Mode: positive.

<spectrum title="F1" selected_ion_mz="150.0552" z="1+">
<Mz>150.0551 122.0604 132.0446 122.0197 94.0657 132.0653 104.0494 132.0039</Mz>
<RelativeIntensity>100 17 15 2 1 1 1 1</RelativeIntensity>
<assignment>"C8H8NO2+ (precursor)" "C7H8NO+" "C8H6NO+" "" "C6H8N+" "" "C7H6N+" ""</assignment>
</spectrum>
Composition C8H8NO2+; not identified further. Confidence 1.00. tR 2.1 min.

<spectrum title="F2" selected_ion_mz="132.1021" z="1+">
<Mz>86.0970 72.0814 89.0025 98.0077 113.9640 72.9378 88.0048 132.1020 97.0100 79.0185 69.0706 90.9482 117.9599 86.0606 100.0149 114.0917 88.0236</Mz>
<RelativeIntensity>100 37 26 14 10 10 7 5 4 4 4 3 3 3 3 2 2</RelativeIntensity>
<assignment>"C5H12N+" "C4H10N+" "" "" "" "" "" "C6H14NO2+ (precursor)" "" "" "" "" "" "" "" "" ""</assignment>
</spectrum>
Ion C6H14NO2+, likely [M+H]+ of C6H13NO2; structure open. Class: Carboxylic acids and derivatives. Confidence 0.95. tR 1.4 min.
Possible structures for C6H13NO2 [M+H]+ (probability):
- Leucine, CC(C)CC(N)C(=O)O (0.13)
- Isoleucine, CCC(C)C(N)C(=O)O (0.06)
- Norleucine, CCCCC(N)C(=O)O (0.04)
- none of these (0.77)

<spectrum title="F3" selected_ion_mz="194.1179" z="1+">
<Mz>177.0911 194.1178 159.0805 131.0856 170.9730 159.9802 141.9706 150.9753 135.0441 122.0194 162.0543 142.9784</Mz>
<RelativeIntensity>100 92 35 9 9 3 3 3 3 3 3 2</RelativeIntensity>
<assignment>"C11H13O2+" "C11H16NO2+ (precursor)" "C11H11O+" "C10H11+" "" "" "" "" "" "" "" ""</assignment>
</spectrum>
Composition C11H16NO2+; not identified further. Confidence 0.98. tR 1.6 min.

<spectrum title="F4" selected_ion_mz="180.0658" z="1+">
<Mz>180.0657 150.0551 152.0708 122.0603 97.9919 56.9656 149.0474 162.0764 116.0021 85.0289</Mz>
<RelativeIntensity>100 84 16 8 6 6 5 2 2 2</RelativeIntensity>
<assignment>"C9H10NO3+ (precursor)" "C8H8NO2+" "C8H10NO2+" "C7H8NO+" "" "" "" "" "" ""</assignment>
</spectrum>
Composition C9H10NO3+; not identified further. Confidence 0.99. tR 1.8 min.

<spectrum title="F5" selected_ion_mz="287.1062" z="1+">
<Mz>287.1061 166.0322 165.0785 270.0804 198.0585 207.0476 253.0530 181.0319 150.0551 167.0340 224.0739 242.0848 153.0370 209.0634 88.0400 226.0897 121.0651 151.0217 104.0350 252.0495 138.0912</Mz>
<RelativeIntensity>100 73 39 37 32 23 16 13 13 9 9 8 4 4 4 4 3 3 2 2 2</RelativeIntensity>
<assignment>"C12H19N2O4S+ (precursor)" "C8H8NOS+" "C9H11NO2+•" "C12H16NO4S+" "C9H12NO2S+" "C11H11O2S+" "" "C9H9O2S+" "C8H8NO2+" "" "C11H14NO2S+" "C11H16NO3S+" "C8H9OS+" "C11H13O2S+" "C3H6NO2+" "C11H16NO2S+" "C8H9O+" "" "" "" ""</assignment>
</spectrum>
Composition C12H19N2O4S+; not identified further. Class: Carboxylic acids and derivatives. Confidence 0.96. tR 1.7 min.

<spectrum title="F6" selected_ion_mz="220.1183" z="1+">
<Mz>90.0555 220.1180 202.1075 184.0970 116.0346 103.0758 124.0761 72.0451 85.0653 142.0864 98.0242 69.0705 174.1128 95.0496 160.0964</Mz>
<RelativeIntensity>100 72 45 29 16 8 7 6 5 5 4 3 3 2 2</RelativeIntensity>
<assignment>"C3H8NO2+" "C9H18NO5+ (precursor)" "C9H16NO4+" "C9H14NO3+" "C4H6NO3+ (piece *C(=O)NCCC(=O)O)" "C5H11O2+ (piece *C(O)C(C)(C)CO)" "C7H10NO+" "C3H6NO+" "C5H9O+" "C7H12NO2+" "C4H4NO2+" "C5H9+" "C8H16NO3+" "C6H7O+" "C7H14NO3+ (piece *CNC(=O)C(O)C(C)(C)CO)"</assignment>
</spectrum>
Level 2: pantothenic acid | C9H17NO5 | [M+H]+ | CC(C)(CO)C(O)C(=O)NCCC(=O)O. Compound class: Organic oxygen compounds > Organooxygen compounds. tR 2.3 min.

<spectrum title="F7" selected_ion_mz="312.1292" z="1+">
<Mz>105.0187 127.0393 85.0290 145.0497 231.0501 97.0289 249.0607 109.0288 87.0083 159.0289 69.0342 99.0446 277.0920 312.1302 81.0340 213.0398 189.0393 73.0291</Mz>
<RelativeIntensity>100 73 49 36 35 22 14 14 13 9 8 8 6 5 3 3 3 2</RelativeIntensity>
<assignment>"C3H5O4+" "C6H7O3+" "C4H5O2+" "C6H9O4+" "C9H11O7+" "C5H5O2+" "C9H13O8+" "C6H5O2+" "C3H3O3+" "C6H7O5+" "C4H5O+" "C5H7O2+" "C11H17O8+" "C11H22NO9+ (precursor)" "" "" "" ""</assignment>
</spectrum>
Ion C11H22NO9+, likely [M+NH4]+ of C11H18O9; structure open. Class: Organooxygen compounds. Confidence 0.99. tR 2.1 min.
Possible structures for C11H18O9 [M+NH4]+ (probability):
- CCOC1OC(COC(=O)CC(=O)O)C(O)C(O)C1O (in silico) (0.19)
- none of these (0.81)

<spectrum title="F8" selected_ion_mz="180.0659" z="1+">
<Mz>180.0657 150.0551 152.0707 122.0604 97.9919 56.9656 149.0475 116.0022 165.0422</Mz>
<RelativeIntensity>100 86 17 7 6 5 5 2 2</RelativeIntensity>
<assignment>"C9H10NO3+ (precursor)" "C8H8NO2+" "C8H10NO2+" "C7H8NO+" "" "" "" "" ""</assignment>
</spectrum>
Composition C9H10NO3+; not identified further. Confidence 0.99. tR 2.4 min.

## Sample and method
Sample origin: Piper sarmentosum
Mass spectrometer: Q Exactive
Sample: material: leaf
Study: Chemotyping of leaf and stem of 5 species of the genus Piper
